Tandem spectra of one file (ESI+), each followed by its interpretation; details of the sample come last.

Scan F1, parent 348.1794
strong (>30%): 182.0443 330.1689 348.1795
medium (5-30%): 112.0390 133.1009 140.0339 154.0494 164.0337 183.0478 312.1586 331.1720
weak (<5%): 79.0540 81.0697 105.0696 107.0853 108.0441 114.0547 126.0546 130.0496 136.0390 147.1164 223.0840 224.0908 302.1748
Ion C19H26NO5+, likely [M+H]+ of C19H25NO5; structure open. Retention 218 s.

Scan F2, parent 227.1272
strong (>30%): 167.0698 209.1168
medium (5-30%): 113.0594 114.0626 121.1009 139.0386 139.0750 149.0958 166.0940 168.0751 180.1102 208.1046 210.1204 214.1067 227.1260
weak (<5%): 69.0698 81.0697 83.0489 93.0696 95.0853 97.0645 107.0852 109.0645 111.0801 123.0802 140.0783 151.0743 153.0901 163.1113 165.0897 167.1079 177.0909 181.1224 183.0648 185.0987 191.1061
Main product ions: 209.1168 C12H17O3+, 167.0698 C9H11O3+. Ion C12H19O4+, likely [M+H]+ of C12H18O4; structure open. Likely class: Pyrans. Retention 218 s.
Possible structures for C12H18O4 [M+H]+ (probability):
Scopupyrone, COc1cc(C(C)CC(C)O)oc(=O)c1C 31%
other 69%

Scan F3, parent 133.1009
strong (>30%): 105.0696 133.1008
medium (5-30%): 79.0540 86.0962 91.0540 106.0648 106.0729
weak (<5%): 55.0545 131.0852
Main product ions: 105.0696 C8H9+, 91.0540 C7H7+, 79.0540 C6H7+. Composition C10H13+; not identified further. Retention 219 s.

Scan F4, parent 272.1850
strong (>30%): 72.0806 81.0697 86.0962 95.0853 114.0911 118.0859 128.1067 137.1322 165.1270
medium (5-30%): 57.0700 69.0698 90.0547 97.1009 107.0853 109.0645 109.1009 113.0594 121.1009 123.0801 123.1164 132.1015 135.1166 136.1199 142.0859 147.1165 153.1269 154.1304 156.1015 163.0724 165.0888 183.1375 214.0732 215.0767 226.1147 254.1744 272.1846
Fragments: 137.1322 C10H17+, 128.1067 C7H14NO+, 86.0962 C5H12N+. Ion C14H26NO4+, likely [M+H]+ of C14H25NO4; structure open. Likely class: Carboxylic acids and derivatives. Retention 221 s.

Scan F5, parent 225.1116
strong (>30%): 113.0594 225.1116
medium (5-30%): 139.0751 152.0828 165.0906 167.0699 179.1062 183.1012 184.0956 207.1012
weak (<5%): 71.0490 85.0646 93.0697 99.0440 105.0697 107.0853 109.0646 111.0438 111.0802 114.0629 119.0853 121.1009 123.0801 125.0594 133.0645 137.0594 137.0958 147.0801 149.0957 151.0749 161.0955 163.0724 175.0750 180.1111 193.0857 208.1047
Main product ions: 207.1012 C12H15O3+, 183.1012 C10H15O3+, 179.1062 C11H15O2+, 165.0906 C10H13O2+, 139.0751 C8H11O2+, 113.0594 C6H9O2+. Composition C12H17O4+; not identified further. Retention 221 s.

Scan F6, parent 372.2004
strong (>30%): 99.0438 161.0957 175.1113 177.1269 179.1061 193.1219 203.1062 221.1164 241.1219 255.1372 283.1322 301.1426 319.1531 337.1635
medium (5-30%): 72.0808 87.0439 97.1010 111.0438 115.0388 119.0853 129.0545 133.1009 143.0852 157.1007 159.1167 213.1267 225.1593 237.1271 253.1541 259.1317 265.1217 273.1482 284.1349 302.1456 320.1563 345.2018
Peaks explained: 319.1531 C18H23O5+, 301.1426 C18H21O4+, 179.1061 C11H15O2+, 161.0957 C11H13O+. Ion C18H30NO7+, likely [M+NH4]+ of C18H26O7; structure open. Retention 221 s.

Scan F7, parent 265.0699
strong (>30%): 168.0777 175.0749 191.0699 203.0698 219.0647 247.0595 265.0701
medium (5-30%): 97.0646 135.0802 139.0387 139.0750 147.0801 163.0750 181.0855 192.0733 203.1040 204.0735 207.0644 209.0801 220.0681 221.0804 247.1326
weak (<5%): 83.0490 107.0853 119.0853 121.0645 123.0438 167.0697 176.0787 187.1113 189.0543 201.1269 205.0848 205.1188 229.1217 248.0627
Peaks explained: 219.0647 C12H11O4+, 203.0698 C12H11O3+. Ion C13H13O6+, likely [M+H]+ of C13H12O6; structure open. Retention 221 s.
Possible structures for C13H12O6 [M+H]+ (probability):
COc1cc(O)c2c(c1)C1OC(=O)CC1(C)OC2=O 26%
other 74%

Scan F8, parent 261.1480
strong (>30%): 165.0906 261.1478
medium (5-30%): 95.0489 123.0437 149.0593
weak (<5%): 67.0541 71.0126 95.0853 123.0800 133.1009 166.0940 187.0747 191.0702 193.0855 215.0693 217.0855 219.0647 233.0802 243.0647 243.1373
Assigned ions: 165.0906 C10H13O2+, 149.0593 C9H9O2+, 95.0489 C6H7O+. Composition C16H21O3+; not identified further. Retention 222 s.

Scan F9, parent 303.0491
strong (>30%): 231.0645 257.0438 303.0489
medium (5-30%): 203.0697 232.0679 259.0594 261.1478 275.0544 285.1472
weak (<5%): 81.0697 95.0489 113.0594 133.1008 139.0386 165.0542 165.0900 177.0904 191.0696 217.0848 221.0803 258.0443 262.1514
Assigned ions: 275.0544 C14H11O6+, 257.0438 C14H9O5+, 231.0645 C13H11O4+, 203.0697 C12H11O3+. Composition C15H11O7+; not identified further. Retention 222 s.

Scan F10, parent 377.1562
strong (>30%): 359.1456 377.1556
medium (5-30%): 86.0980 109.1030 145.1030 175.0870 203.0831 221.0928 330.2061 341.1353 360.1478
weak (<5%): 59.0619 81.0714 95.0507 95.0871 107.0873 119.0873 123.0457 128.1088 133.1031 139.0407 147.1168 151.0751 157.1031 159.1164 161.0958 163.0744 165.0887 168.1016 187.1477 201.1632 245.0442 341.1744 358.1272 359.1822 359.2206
Fragment formulas: 359.1456 C18H24NaO6+, 187.1477 C14H19+. Ion C18H26NaO7+, likely [M+Na]+ of C18H26O7; structure open. Retention 222 s.

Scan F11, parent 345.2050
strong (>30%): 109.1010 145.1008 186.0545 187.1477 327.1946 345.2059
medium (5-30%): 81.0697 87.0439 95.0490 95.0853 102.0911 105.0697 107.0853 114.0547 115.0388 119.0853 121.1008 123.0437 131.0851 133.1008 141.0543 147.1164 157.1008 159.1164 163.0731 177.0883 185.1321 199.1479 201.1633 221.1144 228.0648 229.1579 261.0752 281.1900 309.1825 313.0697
Fragment formulas: 327.1946 C21H27O3+, 187.1477 C14H19+. Composition C21H29O4+; not identified further. Retention 222 s.

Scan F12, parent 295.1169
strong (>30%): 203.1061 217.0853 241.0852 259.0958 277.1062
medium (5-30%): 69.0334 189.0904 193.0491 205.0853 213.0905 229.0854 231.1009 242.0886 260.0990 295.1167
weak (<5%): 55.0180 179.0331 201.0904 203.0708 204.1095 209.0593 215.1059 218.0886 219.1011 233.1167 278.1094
Fragments: 277.1062 C15H17O5+, 259.0958 C15H15O4+, 241.0852 C15H13O3+, 231.1009 C14H15O3+, 217.0853 C13H13O3+, 203.1061 C13H15O2+. Composition C15H19O6+; not identified further. Retention 223 s.

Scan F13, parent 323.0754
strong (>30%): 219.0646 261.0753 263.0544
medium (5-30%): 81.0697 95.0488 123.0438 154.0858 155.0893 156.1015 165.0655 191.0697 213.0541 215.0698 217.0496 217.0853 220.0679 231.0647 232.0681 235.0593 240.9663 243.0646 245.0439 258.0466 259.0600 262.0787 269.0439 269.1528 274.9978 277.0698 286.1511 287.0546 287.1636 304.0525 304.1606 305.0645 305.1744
Peaks explained: 261.0753 C14H13O5+, 219.0646 C12H11O4+. Ion C15H15O8+, likely [M+H]+ of C15H14O8; structure open. Retention 224 s.
Possible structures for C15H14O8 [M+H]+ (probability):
COc1cc(O)c(C(=O)O)c(C2=CC(=O)OC2(C)CC(=O)O)c1 32%
COc1cc(O)c2c(c1)C1(CC(=O)O)OC(=O)CC1(C)OC2=O 8%
COc1cc(O)c2c(c1)C(=CC(=O)O)C(C)(CC(=O)O)OC2=O 6%
other 54%

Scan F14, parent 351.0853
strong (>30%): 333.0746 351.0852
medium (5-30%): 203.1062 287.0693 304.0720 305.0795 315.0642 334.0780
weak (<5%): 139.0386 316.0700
Fragments: 333.0746 C20H13O5+, 315.0642 C20H11O4+, 305.0795 C19H13O4+, 287.0693 C19H11O3+. Composition C20H15O6+; not identified further. Retention 225 s.

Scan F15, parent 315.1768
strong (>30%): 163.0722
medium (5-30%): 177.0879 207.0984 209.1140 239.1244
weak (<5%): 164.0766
Composition C12H23N6O4+; not identified further. Another ion of the same compound would help confirm this. Retention 227 s.

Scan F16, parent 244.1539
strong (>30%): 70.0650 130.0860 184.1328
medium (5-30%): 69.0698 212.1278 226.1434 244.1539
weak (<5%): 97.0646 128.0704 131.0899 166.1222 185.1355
Fragment formulas: 130.0860 C6H12NO2+, 70.0650 C4H8N+. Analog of 3-hydroxypentanoyl proline (CCC(O)CC(=O)N1CCCC1C(=O)O); mass difference +28.0313, +C2H4. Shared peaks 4, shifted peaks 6. Ion C12H22NO4+, neutral C12H21NO4. The formula is firmer than the structure. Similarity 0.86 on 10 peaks. Retention 227 s.

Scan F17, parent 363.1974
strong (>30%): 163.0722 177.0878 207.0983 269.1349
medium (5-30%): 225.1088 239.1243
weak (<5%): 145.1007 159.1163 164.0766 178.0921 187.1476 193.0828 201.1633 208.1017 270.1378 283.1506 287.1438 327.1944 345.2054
Assigned ions: 269.1349 C10H17N6O3+, 177.0878 C7H9N6+, 163.0722 C6H7N6+. Ion C13H27N6O6+, likely [M+H]+ of C13H26N6O6; structure open. Likely class: Organonitrogen compounds. Retention 229 s.
Possible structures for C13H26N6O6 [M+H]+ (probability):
COCN(CO)c1nc(N(CO)COC)nc(N(COC)COC)n1 46%
COCN(COC)c1nc(N(CO)CO)nc(N(COC)COC)n1 23%
other 31%

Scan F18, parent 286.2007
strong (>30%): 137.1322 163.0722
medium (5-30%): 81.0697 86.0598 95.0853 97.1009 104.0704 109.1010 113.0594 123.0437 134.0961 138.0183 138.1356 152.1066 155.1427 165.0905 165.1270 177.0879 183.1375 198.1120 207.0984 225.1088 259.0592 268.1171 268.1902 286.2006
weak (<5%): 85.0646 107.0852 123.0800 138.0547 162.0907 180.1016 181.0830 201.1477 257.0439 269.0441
Fragment formulas: 137.1322 C10H17+, 104.0704 C4H10NO2+, 86.0598 C4H8NO+. Composition C15H28NO4+; not identified further. Retention 229 s.

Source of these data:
Mass spectrometer: Q Exactive
Method: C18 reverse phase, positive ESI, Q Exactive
Run type: pooled QC
Data set: Chemical and Genetic Fungal Diversity
Repository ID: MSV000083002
